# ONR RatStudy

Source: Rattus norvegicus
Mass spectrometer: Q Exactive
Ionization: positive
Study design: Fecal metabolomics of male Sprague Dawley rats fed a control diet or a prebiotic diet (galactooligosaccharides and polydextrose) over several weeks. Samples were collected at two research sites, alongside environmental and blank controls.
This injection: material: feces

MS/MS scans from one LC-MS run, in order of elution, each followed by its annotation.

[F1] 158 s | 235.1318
235.133 = 1.00 = C14H19O3+ precursor
217.123 = 0.83 = C14H17O2+ (H2O lost)
175.112 = 0.72 = C12H15O+ (C2H4O2 lost)
179.107 = 0.68 = C11H15O2+ (C3H4O lost)
57.070 = 0.64 = C4H9+
189.128 = 0.55 = C13H17O+ (CH2O2 lost)
81.070 = 0.53 = C6H9+
95.086 = 0.51 = C7H11+
207.138 = 0.44 = C13H19O2+ (CO lost)
147.117 = 0.44 = C11H15+ (C3H4O3 lost)
171.117 = 0.44 = C13H15+ (CH2O2 + H2O lost)
119.086 = 0.42 = C9H11+
107.085 = 0.42 = C8H11+
133.101 = 0.41 = C10H13+
56.965 = 0.41
105.070 = 0.39 = C8H9+
157.101 = 0.37 = C12H13+ (C2H6O3 lost)
175.148 = 0.34
Annotation: Precursor ion composition C14H19O3+; no structure assigned.

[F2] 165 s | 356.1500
72.081 = 1.00 = C4H10N+
285.075 = 0.90 = C16H13O5+ (C4H9N lost)
165.018 = 0.50 = C8H5O4+
183.029 = 0.36 = C8H7O5+
286.078 = 0.17
137.060 = 0.14 = C8H9O2+
126.091 = 0.09 = C7H12NO+
203.070 = 0.07 = C12H11O3+
337.162 = 0.07
83.086 = 0.05 = C6H11+
191.034 = 0.05 = C10H7O4+
356.149 = 0.05 = C20H22NO5+ precursor
292.173 = 0.04
166.021 = 0.04
73.084 = 0.04
121.065 = 0.04 = C8H9O+
95.085 = 0.04
81.070 = 0.04
Annotation: Likely formula C20H21NO5 ([M+H]+, ion C20H22NO5+).

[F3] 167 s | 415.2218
220.133 = 1.00 = C13H18NO2+
72.081 = 0.86 = C4H10N+
250.144 = 0.80 = C14H20NO3+
237.160 = 0.74 = C13H21N2O2+
267.170 = 0.61 = C14H23N2O3+
415.222 = 0.52 = C23H31N2O5+ precursor
137.060 = 0.42 = C8H9O2+
107.049 = 0.28 = C7H7O+
86.096 = 0.25 = C5H12N+
221.136 = 0.17
251.147 = 0.14
285.075 = 0.14 = C16H13O5+
379.262 = 0.13
268.173 = 0.12
95.086 = 0.12 = C7H11+
89.060 = 0.11
179.070 = 0.11 = C10H11O3+
397.273 = 0.11
Annotation: Likely formula C23H30N2O5 ([M+H]+, ion C23H31N2O5+).
Possible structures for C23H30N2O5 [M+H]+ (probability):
  COc1cc(CCC(=O)NCCCCNC(=O)CCc2ccc(O)cc2)ccc1O (in silico), p=0.21
  not listed, p=0.79
